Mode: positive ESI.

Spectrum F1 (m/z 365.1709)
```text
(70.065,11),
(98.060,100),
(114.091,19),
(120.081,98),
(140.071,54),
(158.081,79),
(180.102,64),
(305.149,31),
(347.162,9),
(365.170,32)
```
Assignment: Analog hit: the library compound | COC(=O)C(Cc1ccccc1)NC(=O)C(CC(=O)O)NCC(C)O | [M+H]+ | delta +12.0000 | +C. That gives C18H24N2O6 ([M+H]+). The link is tentative. tR 262 s.
Assigned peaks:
- 70.065 C4H8N+
- 98.060 C5H8NO+
- 114.091 C6H12NO+
- 120.081 C8H10N+
- 140.071 C7H10NO2+
- 158.081 C7H12NO3+
- 180.102 C10H14NO2+
- 305.149 C16H21N2O4+
- 365.170 C18H25N2O6+ (precursor)

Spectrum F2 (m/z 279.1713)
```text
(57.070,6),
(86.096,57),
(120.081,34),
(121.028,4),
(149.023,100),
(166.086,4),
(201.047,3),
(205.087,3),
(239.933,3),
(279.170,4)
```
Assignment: Ion C15H23N2O3+, likely [M+H]+ of C15H22N2O3; structure open. Likely class: Carboxylic acids and derivatives. (p = 0.96). tR 242 s.
Ranked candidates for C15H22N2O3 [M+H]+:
- 17% H-Ile-Phe, CCC(C)C(N)C(=O)NC(Cc1ccccc1)C(=O)O
- 6% H-Leu-Phe-OH, CC(C)CC(N)C(=O)NC(Cc1ccccc1)C(=O)O
- 77% something else
Assigned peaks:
- 57.070 C4H9+
- 86.096 C5H12N+
- 120.081 C8H10N+
- 121.028 C7H5O2+
- 149.023 C8H5O3+
- 279.170 C15H23N2O3+ (precursor)

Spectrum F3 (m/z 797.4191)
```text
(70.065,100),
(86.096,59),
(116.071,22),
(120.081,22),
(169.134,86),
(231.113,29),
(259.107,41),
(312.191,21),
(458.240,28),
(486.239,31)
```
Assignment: Ion C39H57N8O10+, likely [M+H]+ of C39H56N8O10; structure open. (p = 0.95). tR 303 s.
Assigned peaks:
- 70.065 C4H8N+
- 86.096 C5H12N+
- 116.071 C5H10NO2+
- 120.081 C8H10N+
- 169.134 C9H17N2O+
- 231.113 C13H15N2O2+
- 259.107 C12H13N5O2+•
- 312.191 C15H26N3O4+
- 458.240 C23H32N5O5+
- 486.239 C29H32N3O4+

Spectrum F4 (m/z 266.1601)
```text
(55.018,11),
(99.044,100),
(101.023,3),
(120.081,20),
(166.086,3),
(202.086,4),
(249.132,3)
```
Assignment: Composition C11H24NO6+; not identified further. (p = 1.00). tR 248 s.
Assigned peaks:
- 55.018 C3H3O+
- 99.044 C5H7O2+

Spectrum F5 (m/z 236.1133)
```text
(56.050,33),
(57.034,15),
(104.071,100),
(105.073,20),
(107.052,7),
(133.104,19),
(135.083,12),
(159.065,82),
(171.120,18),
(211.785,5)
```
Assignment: Composition C9H18NO6+; not identified further. (p = 0.94). tR 278 s.
Assigned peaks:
- 57.034 C3H5O+
- 159.065 C7H11O4+

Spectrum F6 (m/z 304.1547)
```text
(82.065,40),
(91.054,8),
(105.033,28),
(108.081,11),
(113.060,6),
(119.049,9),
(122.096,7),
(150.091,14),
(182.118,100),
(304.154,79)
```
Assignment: Putatively Cocaine (C17H21NO4, [M+H]+): c1(C(=O)OC2CC3CCC(C2C(=O)OC)N3C)ccccc1. tR 259 s.
Assigned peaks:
- 82.065 C5H8N+
- 91.054 C7H7+
- 105.033 C7H5O+ benzoyl
- 108.081 C7H10N+
- 119.049 C8H7O+
- 122.096 C8H12N+
- 150.091 C9H12NO+
- 182.118 C10H16NO2+ from *C1CC2CCC(C1C(=O)OC)N2C
- 304.154 C17H22NO4+ (precursor)

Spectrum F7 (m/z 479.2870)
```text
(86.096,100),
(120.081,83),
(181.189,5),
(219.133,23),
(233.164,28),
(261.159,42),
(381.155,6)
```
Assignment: Ion C24H39N4O6+, likely [M+H]+ of C24H38N4O6; structure open. (p = 0.99). tR 259 s.
Assigned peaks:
- 86.096 C5H12N+
- 120.081 C8H10N+
- 219.133 C9H19N2O4+
- 233.164 C14H21N2O+
- 261.159 C15H21N2O2+

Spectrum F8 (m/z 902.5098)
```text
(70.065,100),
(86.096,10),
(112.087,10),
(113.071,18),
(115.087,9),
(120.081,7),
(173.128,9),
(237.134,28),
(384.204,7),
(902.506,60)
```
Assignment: Ion C42H68N11O11+, likely [M+H]+ of C42H67N11O11; structure open. Likely class: Polypeptides. (p = 0.93). tR 254 s.
Assigned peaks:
- 70.065 C4H8N+
- 86.096 C5H12N+
- 112.087 C5H10N3+
- 113.071 C5H9N2O+
- 115.087 C5H11N2O+
- 120.081 C8H10N+
- 173.128 C8H17N2O2+
- 237.134 C11H17N4O2+
- 384.204 C20H26N5O3+
- 902.506 C42H68N11O11+ (precursor)

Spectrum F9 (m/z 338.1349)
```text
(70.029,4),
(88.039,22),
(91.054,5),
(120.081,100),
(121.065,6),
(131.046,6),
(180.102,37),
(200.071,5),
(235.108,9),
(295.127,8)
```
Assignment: Ion C15H20N3O6+, likely [M+H]+ of C15H19N3O6; structure open. Likely class: Carboxylic acids and derivatives. (p = 0.96). tR 257 s.
Ranked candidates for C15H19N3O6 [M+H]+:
- 19% Asp-Phe-Gly, NC(CC(=O)O)C(=O)NC(Cc1ccccc1)C(=O)NCC(=O)O
- 81% something else
Assigned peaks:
- 70.029 C3H4NO+
- 88.039 C3H6NO2+
- 91.054 C7H7+
- 120.081 C8H10N+
- 121.065 C8H9O+
- 131.046 C4H7N2O3+
- 180.102 C10H14NO2+
- 200.071 C12H10NO2+
- 235.108 C12H15N2O3+

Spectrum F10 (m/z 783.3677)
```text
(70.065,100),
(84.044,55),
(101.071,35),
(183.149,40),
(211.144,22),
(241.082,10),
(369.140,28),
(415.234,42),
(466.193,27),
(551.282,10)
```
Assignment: Ion C37H51N8O11+, likely [M+H]+ of C37H50N8O11; structure open. (p = 0.95). tR 275 s.
Ranked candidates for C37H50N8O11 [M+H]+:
- 11% CCC(C)C(NC(=O)C1CCCN1C(=O)C(CCC(N)=O)NC(=O)C(CCC(=O)O)NC(=O)C1CCC(=O)N1)C(=O)NC(Cc1c[nH]c2ccccc12)C(=O)O (in silico)
- 5% CC(C)CC(NC(=O)C1CCCN1C(=O)C(CCC(N)=O)NC(=O)C(CCC(=O)O)NC(=O)C1CCC(=O)N1)C(=O)NC(Cc1c[nH]c2ccccc12)C(=O)O (in silico)
- 84% something else
Assigned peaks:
- 70.065 C4H8N+
- 84.044 C4H6NO+
- 101.071 C4H9N2O+
- 183.149 C10H19N2O+
- 211.144 C11H19N2O2+
- 241.082 C10H13N2O5+
- 466.193 C20H28N5O8+
- 551.282 C25H39N6O8+

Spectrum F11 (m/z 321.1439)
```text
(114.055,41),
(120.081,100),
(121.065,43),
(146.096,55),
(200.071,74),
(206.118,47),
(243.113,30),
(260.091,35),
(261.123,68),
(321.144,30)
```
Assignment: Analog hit: 3-amino-4-((1-methoxy-1-oxo-3-phenylpropan-2-yl)amino)-2-oxobutanoic acid | COC(=O)C(Cc1ccccc1)NCC(N)C(=O)C(=O)O | [M+H]+ | delta +26.0157 | +C2H2. Formula C16H20N2O5, [M+H]+. Reads as C2H2 more (two carbons and a double bond). Treat the relationship as a lead only. tR 268 s.
Assigned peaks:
- 114.055 C5H8NO2+
- 120.081 C8H10N+
- 121.065 C8H9O+
- 146.096 C10H12N+
- 200.071 C12H10NO2+
- 206.118 C12H16NO2+
- 243.113 C14H15N2O2+
- 260.091 C14H14NO4+
- 261.123 C14H17N2O3+
- 321.144 C16H21N2O5+ (precursor)

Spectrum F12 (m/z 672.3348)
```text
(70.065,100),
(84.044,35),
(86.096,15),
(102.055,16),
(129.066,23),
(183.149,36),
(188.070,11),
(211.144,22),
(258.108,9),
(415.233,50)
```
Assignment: Ion C32H46N7O9+, likely [M+H]+ of C32H45N7O9; structure open. Likely class: Polypeptides. (p = 0.91). tR 258 s.
Assigned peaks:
- 70.065 C4H8N+
- 84.044 C4H6NO+
- 86.096 C5H12N+
- 102.055 C4H8NO2+
- 129.066 C5H9N2O2+
- 183.149 C10H19N2O+
- 188.070 C11H10NO2+
- 211.144 C11H19N2O2+
- 258.108 C10H16N3O5+

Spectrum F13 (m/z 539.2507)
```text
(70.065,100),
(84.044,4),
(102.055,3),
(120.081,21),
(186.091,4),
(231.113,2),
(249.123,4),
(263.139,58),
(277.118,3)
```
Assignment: Composition C28H35N4O7+; not identified further. Likely class: Polypeptides. (p = 0.99). tR 275 s.
Assigned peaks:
- 70.065 C4H8N+
- 120.081 C8H10N+
- 263.139 C14H19N2O3+

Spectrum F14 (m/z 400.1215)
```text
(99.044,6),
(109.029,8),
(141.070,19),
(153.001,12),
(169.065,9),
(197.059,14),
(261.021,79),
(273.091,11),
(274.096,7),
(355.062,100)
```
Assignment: Best ion formula, uncertain: C21H22NO5S+. (p = 0.77). tR 263 s.
Assigned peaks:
- 99.044 C5H7O2+
- 109.029 C6H5O2+
- 141.070 C11H9+
- 153.001 C7H5O2S+
- 169.065 C12H9O+
- 197.059 C13H9O2+
- 261.021 C13H9O4S+
- 273.091 C19H13O2+
- 355.062 C19H15O5S+

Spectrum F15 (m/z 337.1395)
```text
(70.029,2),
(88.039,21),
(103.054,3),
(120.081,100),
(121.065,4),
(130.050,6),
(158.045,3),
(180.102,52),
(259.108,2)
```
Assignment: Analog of 3-amino-4-((1-methoxy-1-oxo-3-phenylpropan-2-yl)amino)-2-oxobutanoic acid pentanoyl chloride (CCCCC(=O)NC(CNC(Cc1ccccc1)C(=O)OC)C(=O)C(=O)O); mass difference -42.0470, -C3H6. That gives C16H20N2O6 ([M+H]+). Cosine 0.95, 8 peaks. tR 272 s.
Assigned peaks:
- 70.029 C3H4NO+
- 88.039 C3H6NO2+
- 103.054 C8H7+
- 120.081 C8H10N+
- 121.065 C8H9O+
- 130.050 C5H8NO3+
- 158.045 C6H8NO4+
- 180.102 C10H14NO2+
- 259.108 C14H15N2O3+

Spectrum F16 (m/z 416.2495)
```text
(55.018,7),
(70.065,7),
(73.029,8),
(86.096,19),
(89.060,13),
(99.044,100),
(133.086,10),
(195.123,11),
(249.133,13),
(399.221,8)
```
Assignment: Ion C17H38NO10+, likely [M+NH4]+ of C17H34O10; structure open. (p = 0.98). tR 238 s.
Ranked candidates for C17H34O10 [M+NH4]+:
- 16% O=C(O)CCOCCOCCOCCOCCOCCOCCOCCO
- 11% O=C(CCOCCOCCOCCO)OCCOCCOCCOCCO (in silico)
- 6% O=C(CCOCCOCCOCCOCCO)OCCOCCOCCO (in silico)
- 67% something else
Assigned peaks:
- 55.018 C3H3O+
- 73.029 C3H5O2+
- 89.060 C4H9O2+
- 99.044 C5H7O2+
- 133.086 C6H13O3+
- 195.123 C8H19O5+

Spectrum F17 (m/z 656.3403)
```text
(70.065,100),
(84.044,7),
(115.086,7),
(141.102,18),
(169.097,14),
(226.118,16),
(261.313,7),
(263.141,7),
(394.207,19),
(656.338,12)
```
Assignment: Ion C32H46N7O8+, likely [M+H]+ of C32H45N7O8; structure open. Likely class: Polypeptides. (p = 0.96). tR 239 s.
Ranked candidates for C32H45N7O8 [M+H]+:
- 22% CC(N)C(=O)N1CCCC1C(=O)N1CCCC1C(=O)NC(CCC(N)=O)C(=O)N1CCCC1C(=O)NC(Cc1ccccc1)C(=O)O (in silico)
- 78% something else
Assigned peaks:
- 70.065 C4H8N+
- 84.044 C4H6NO+
- 115.086 C5H11N2O+
- 141.102 C7H13N2O+
- 169.097 C8H13N2O2+
- 226.118 C10H16N3O3+
- 656.338 C32H46N7O8+ (precursor)

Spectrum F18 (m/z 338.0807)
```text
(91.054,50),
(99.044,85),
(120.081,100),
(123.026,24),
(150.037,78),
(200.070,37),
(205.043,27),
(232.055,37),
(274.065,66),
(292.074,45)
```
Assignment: Ion C14H16N3O5S+, likely [M+H]+ of C14H15N3O5S; structure open. (p = 0.79). tR 277 s.
Assigned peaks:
- 91.054 C7H7+
- 99.044 C5H7O2+
- 120.081 C8H10N+
- 123.026 C7H7S+
- 150.037 C8H8NS+
- 205.043 C10H9N2OS+
- 232.055 C13H12O2S+•
- 274.065 C13H12N3O2S+
- 292.074 C13H14N3O3S+

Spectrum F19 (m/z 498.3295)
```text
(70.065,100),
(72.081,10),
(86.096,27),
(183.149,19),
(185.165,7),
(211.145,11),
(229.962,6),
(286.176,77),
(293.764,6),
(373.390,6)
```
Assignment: Ion C24H44N5O6+, likely [M+H]+ of C24H43N5O6; structure open. (p = 0.98). tR 248 s.
Ranked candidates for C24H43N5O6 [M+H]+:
- 7% CC(C)CC(N)C(=O)NC(C(=O)N1CCCC1C(=O)NC(CC(C)C)C(=O)NCC(=O)O)C(C)C (in silico)
- 3% CCC(C)C(N)C(=O)NC(C(=O)N1CCCC1C(=O)NC(CC(C)C)C(=O)NCC(=O)O)C(C)C (in silico)
- 90% something else
Assigned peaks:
- 70.065 C4H8N+
- 72.081 C4H10N+
- 86.096 C5H12N+
- 183.149 C10H19N2O+
- 185.165 C10H21N2O+
- 211.145 C11H19N2O2+
- 286.176 C13H24N3O4+

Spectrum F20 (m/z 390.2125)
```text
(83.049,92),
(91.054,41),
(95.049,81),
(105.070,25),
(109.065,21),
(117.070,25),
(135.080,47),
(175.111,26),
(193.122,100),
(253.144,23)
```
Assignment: Ion C18H32NO8+, likely [M+NH4]+ of C18H28O8; structure open. (p = 0.99). tR 294 s.
Assigned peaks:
- 83.049 C5H7O+
- 91.054 C7H7+
- 95.049 C6H7O+
- 105.070 C8H9+
- 109.065 C7H9O+
- 117.070 C9H9+
- 135.080 C9H11O+
- 175.111 C12H15O+
- 193.122 C12H17O2+
- 253.144 C14H21O4+

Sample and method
Organism: Homo sapiens
Mass spectrometer: Q Exactive
Treatment: after Trikafta
Clinical group: cystic fibrosis
Study: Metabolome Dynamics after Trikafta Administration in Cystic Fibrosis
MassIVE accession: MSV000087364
